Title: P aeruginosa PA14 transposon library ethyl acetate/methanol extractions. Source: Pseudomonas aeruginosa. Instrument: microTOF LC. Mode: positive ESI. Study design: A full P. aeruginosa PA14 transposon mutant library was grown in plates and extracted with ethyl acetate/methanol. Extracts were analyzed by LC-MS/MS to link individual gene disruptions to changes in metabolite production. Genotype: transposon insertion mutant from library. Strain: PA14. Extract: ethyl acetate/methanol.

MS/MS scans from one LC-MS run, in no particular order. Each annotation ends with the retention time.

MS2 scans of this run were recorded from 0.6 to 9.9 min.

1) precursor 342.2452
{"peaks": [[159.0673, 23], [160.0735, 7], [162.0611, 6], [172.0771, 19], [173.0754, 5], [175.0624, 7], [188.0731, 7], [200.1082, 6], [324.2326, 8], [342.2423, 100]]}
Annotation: C22H32NO2+; most likely C22H31NO2 as [M+H]+. No structure assigned. Likely class: Quinolines and derivatives. Retention 320 s.
Fragment ions: 172.0771 C11H10NO+; 200.1082 C13H14NO+; 324.2326 C22H30NO+ (loss of H2O); 342.2423 C22H32NO2+ precursor

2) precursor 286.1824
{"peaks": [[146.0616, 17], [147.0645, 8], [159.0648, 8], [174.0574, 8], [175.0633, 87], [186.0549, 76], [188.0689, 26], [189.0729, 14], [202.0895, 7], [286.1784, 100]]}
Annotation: C18H24NO2+; most likely C18H23NO2 as [M+H]+. No structure assigned. Retention 384 s.
Ranked candidates for C18H23NO2 [M+H]+: 0.30 1-hydroxy-2-(non-1-en-1-yl)quinolin-4-one, CCCCCCCC=Cc1cc(=O)c2ccccc2n1O; 0.12 CCCCCCCC=Cc1[nH]c2ccccc2c(=O)c1O (in silico); 0.58 something else
Fragment ions: 146.0616 C9H8NO+; 186.0549 C11H8NO2+; 188.0689 C11H10NO2+ (loss of C7H14); 286.1784 C18H24NO2+ precursor

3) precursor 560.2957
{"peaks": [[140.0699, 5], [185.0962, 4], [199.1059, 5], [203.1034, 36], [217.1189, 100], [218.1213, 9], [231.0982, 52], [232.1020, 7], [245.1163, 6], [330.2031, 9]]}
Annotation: C24H42N5O10+; most likely C24H41N5O10 as [M+H]+. No structure assigned. Retention 128 s.
Ranked candidates for C24H41N5O10 [M+H]+: 0.12 CCC(C)C(NC(=O)C(CCC(=O)O)NC(=O)C(N)C(C)O)C(=O)N1CCCC1C(=O)NC(C(=O)O)C(C)O (in silico); 0.07 CC(C)CC(NC(=O)C(CCC(=O)O)NC(=O)C(N)C(C)O)C(=O)N1CCCC1C(=O)NC(C(=O)O)C(C)O (in silico); 0.81 something else
Fragment ions: 140.0699 C7H10NO2+; 185.0962 C13H13O+; 203.1034 C8H15N2O4+; 217.1189 C9H17N2O4+; 231.0982 C9H15N2O5+; 245.1163 C15H17O3+

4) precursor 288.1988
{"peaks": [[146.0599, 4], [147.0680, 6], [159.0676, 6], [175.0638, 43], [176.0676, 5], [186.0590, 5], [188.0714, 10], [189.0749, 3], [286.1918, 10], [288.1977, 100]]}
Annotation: Ion formula C18H26NO2+; adduct and structure open. Likely class: Quinolines and derivatives. Retention 284 s.
Fragment ions: 146.0599 C9H8NO+; 188.0714 C11H10NO2+

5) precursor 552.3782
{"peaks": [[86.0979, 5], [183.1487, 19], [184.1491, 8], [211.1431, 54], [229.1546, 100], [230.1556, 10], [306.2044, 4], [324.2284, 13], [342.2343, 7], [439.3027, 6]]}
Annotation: C28H50N5O6+; most likely C28H49N5O6 as [M+H]+. No structure assigned. Retention 180 s.
Ranked candidates for C28H49N5O6 [M+H]+: 0.33 CC(C)CC(N)C(=O)N1CCCC1C(=O)NC(CC(C)C)C(=O)N1CCCC1C(=O)NC(CC(C)C)C(=O)O; 0.10 CCC(C)C(N)C(=O)N1CCCC1C(=O)NC(C(=O)N1CCCC1C(=O)NC(C(=O)O)C(C)CC)C(C)CC (in silico); 0.57 something else
Fragment ions: 86.0979 C5H12N+; 183.1487 C10H19N2O+; 211.1431 C11H19N2O2+; 229.1546 C11H21N2O3+; 324.2284 C17H30N3O3+; 342.2343 C12H32N5O6+

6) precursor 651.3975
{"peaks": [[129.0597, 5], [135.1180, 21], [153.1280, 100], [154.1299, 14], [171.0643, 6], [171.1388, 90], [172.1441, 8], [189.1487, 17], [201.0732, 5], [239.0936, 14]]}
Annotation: Ion formula C32H59O13+; adduct and structure open. Retention 295 s.
Fragment ions: 135.1180 C10H15+; 153.1280 C10H17O+; 171.0643 C8H11O4+; 171.1388 C10H19O2+; 189.1487 C10H21O3+; 239.0936 C12H15O5+

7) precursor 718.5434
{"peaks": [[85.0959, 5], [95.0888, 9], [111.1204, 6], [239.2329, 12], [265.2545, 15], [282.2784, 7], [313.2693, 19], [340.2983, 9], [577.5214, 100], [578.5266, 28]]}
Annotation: Ion formula C39H77NO8P+; adduct and structure open. Retention 384 s.
Fragment ions: 265.2545 C18H33O+; 282.2784 C18H36NO+; 340.2983 C24H38N+; 577.5214 C37H69O4+

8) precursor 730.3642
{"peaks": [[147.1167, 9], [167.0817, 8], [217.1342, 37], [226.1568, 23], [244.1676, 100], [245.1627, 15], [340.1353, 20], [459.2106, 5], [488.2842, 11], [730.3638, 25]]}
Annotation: C35H52N7O8S+; most likely C35H51N7O8S as [M+H]+. No structure assigned. Retention 159 s.
Ranked candidates for C35H51N7O8S [M+H]+: 0.22 CSCCC(NC(=O)C1CCC(=O)N1)C(=O)N1CCCC1C(=O)NC(Cc1ccccc1)C(=O)N1CCCC1C(=O)NC(CCCCN)C(=O)O (in silico); 0.78 something else
Fragment ions: 147.1167 C11H15+; 167.0817 C8H11N2O2+; 217.1342 C13H17N2O+; 730.3638 C35H52N7O8S+ precursor

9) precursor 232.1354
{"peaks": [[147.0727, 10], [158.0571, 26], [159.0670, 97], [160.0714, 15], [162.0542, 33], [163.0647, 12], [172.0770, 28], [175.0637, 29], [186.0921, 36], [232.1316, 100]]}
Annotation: C14H18NO2+; most likely C14H17NO2 as [M+H]+. No structure assigned. Retention 205 s.
Ranked candidates for C14H17NO2 [M+H]+: 0.50 1-hydroxy-2-pentylquinolin-4-one, CCCCCc1cc(=O)c2ccccc2n1O; 0.50 something else
Fragment ions: 162.0542 C9H8NO2+ (loss of C5H10); 172.0770 C11H10NO+ (loss of C3H8O); 186.0921 C12H12NO+ (loss of C2H6O); 232.1316 C14H18NO2+ precursor

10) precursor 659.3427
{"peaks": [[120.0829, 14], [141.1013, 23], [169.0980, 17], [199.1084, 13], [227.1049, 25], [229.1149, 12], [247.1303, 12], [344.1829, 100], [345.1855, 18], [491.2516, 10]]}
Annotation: C32H47N6O9+; most likely C32H46N6O9 as [M+H]+. No structure assigned. Retention 160 s.
Ranked candidates for C32H46N6O9 [M+H]+: 0.22 CC(N)C(=O)N1CCCC1C(=O)NC(Cc1ccccc1)C(=O)N1CCCC1C(=O)NC(CCC(=O)O)C(=O)NC(C(=O)O)C(C)C (in silico); 0.78 something else
Fragment ions: 141.1013 C7H13N2O+; 169.0980 C8H13N2O2+; 199.1084 C9H15N2O3+; 229.1149 C5H17N4O6+

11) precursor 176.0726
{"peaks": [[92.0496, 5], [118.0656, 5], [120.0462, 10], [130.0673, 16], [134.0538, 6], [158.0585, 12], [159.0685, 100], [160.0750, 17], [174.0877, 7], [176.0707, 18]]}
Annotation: C10H10NO2+; most likely C10H9NO2 as [M+H]+. No structure assigned. Retention 136 s.
Ranked candidates for C10H9NO2 [M+H]+: 0.18 Cc1cc(O)c2ccccc2[n+]1[O-] (in silico); 0.82 something else
Fragment ions: 92.0496 C6H6N+ (loss of C4H4O2); 118.0656 C8H8N+ (loss of C2H2O2); 120.0462 C7H6NO+ (loss of C3H4O); 158.0585 C10H8NO+ (loss of H2O); 176.0707 C10H10NO2+ precursor

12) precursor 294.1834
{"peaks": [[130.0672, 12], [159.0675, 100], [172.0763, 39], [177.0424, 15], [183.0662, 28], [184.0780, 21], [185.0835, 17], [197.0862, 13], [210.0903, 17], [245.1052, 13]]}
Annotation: C18H25NNaO+; most likely C18H25NO as [M+Na]+. No structure assigned. This ion alone may not settle the call. Retention 274 s.
Fragment ions: 172.0763 C11H10NO+; 210.0903 C12H13NNaO+ (loss of C6H12)

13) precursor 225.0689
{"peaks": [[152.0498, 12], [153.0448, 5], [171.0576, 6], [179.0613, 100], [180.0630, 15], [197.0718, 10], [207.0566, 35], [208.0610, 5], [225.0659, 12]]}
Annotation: Best structure, with high confidence: phenazine-1-carboxylic acid, O=C(O)c1cccc2nc3ccccc3nc12 (C13H8N2O2, [M+H]+). Retention 205 s.
Ranked candidates for C13H8N2O2 [M+H]+: 1.00 phenazine-1-carboxylic acid, O=C(O)c1cccc2nc3ccccc3nc12; 0.00 something else
Fragment ions: 152.0498 C11H6N+ (loss of C2H3NO2); 179.0613 C12H7N2+ (loss of CH2O2); 197.0718 C12H9N2O+ (loss of CO); 207.0566 C13H7N2O+ (loss of H2O); 225.0659 C13H9N2O2+ precursor

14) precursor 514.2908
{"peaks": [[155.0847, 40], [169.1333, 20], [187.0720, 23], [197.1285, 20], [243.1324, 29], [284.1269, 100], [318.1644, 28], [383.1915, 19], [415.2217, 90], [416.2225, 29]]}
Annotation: C23H40N5O8+; most likely C23H39N5O8 as [M+H]+. No structure assigned. Retention 134 s.
Fragment ions: 155.0847 C12H11+; 169.1333 C9H17N2O+; 187.0720 C7H11N2O4+; 197.1285 C10H17N2O2+; 284.1269 C12H18N3O5+; 383.1915 C17H27N4O6+

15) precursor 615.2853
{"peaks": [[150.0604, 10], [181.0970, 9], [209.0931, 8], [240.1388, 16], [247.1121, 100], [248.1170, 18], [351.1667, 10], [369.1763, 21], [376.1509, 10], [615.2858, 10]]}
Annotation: C26H43N6O9S+; most likely C26H42N6O9S as [M+H]+. No structure assigned. Retention 118 s.
Ranked candidates for C26H42N6O9S [M+H]+: 0.21 CSCCC(NC(=O)C1CCCN1C(=O)C(CCC(=O)O)NC(=O)C(CCCCN)NC(=O)C1CCC(=O)N1)C(=O)O (in silico); 0.79 something else
Fragment ions: 181.0970 C9H13N2O2+; 615.2858 C26H43N6O9S+ precursor
